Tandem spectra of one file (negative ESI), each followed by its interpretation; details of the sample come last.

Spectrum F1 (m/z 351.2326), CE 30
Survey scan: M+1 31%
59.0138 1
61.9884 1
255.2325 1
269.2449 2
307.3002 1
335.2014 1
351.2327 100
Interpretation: No confident match or formula. Retention time: 4.7 min.

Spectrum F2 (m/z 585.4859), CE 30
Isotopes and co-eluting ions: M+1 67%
65.0547 1
110.0685 2
137.0603 1
152.8278 1
281.2082 3
281.2486 100 C18H33O2-
282.2532 4
448.3606 2
585.4877 33 precursor
Interpretation: Composition C36H66NaO4-; not identified further. Another ion of the same compound would help confirm this. (p = 0.92). Retention time: 5.0 min.

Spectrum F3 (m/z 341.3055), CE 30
56.9762 5
59.0139 15 C2H3O2-
117.9419 7
295.3000 12 C20H39O- (CH2O2 lost)
341.3076 100 precursor
Interpretation: Composition C21H41O3-; not identified further. (p = 1.00). Retention time: 5.1 min.

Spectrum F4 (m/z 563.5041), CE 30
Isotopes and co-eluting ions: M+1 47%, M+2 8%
281.2486 100 C18H33O2-
282.2523 5
Interpretation: Composition C36H67O4-; not identified further. (p = 0.99). Retention time: 5.0 min.

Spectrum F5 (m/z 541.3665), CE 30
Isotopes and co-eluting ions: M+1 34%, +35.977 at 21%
59.0139 14 C2H3O2-
80.0078 10
130.0331 20 C5H8NOS-
146.0826 41 C6H12NO3-
149.9575 9
277.1223 100 C11H21N2O4S-
280.2665 14
281.2483 70 C18H33O2-
281.3314 9
439.9779 10
Interpretation: Ion C29H53N2O5S-, likely [M-H]- of C29H54N2O5S; structure open. (p = 0.93). Retention time: 4.7 min.

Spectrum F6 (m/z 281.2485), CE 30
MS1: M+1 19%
59.0139 100 C2H3O2-
80.0298 83
83.0501 93 C5H7O-
99.0456 90 C5H7O2-
Interpretation: Composition C18H33O2-; not identified further. (p = 0.99). Retention time: 4.9 min.

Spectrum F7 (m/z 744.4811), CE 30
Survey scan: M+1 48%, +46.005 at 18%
155.1079 32 C9H15O2-
171.1031 32 C9H15O3-
196.0383 27 C5H11NO5P-
255.2336 96 C16H31O2-
291.1981 61
309.2069 100 C18H29O4-
581.3486 25 C31H52NO7P-•
744.4842 50 precursor
Interpretation: Ion C39H71NO10P-, likely [M-H]- of C39H72NO10P; structure open. (p = 0.93). Retention time: 5.3 min.

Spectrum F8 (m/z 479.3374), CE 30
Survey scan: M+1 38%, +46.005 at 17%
121.0292 100 C7H5O2-
125.9853 8
162.0141 8
438.2138 9
473.2294 9
Interpretation: Composition C28H47O6-; not identified further. (p = 0.96). Retention time: 5.4 min.

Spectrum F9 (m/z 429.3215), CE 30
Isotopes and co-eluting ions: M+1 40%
59.0138 100 C2H3O2-
87.0091 2
90.0427 2
279.0222 2
422.4703 2
Interpretation: Ion formula probably C24H45O6-. (p = 0.75). Retention time: 5.0 min.

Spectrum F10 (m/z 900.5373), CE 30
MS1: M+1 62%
115.0401 9 C5H7O3-
168.0426 11 C4H11NO4P-
222.0901 7 C8H17NO4P-
257.2263 17
301.2169 100 C20H29O2-
302.2191 10
317.2126 28 C20H29O3-
562.5366 7 C40H68N-
826.5058 37
827.5064 9
Interpretation: [M+CH3COO]- of PC 40:10;O, C48H76NO9P. (p = 0.93). Retention time: 4.8 min.

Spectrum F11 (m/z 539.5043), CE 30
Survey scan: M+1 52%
59.0140 16 C2H3O2-
61.9884 18
248.3064 15
269.2488 100 C17H33O2-
Interpretation: Composition C34H67O4-; not identified further. (p = 0.93). Retention time: 5.3 min.

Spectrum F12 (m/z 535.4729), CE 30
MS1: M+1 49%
59.0138 2
61.9885 2
99.0456 2
267.1954 3
267.2034 2
267.2328 100 C17H31O2-
267.2699 3
268.2375 4
466.9403 2
Interpretation: Composition C34H63O4-; not identified further. (p = 0.98). Retention time: 4.6 min.

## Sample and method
Species: Caenorhabditis elegans
Mass spectrometer: Thermo Orbitrap ID-X Tribrid
This injection: method: negative mode lipidomics, C18; medium: NGM plates with OP50, 51 mM NaCl; material: whole worms (day 1 adults); time: day 1 adult; genotype: wild type; chromatography: Reversed phase; Thermo Accucore Vanquish C18+ UHPLC (100 x 2.1mm, 1.5um)
Data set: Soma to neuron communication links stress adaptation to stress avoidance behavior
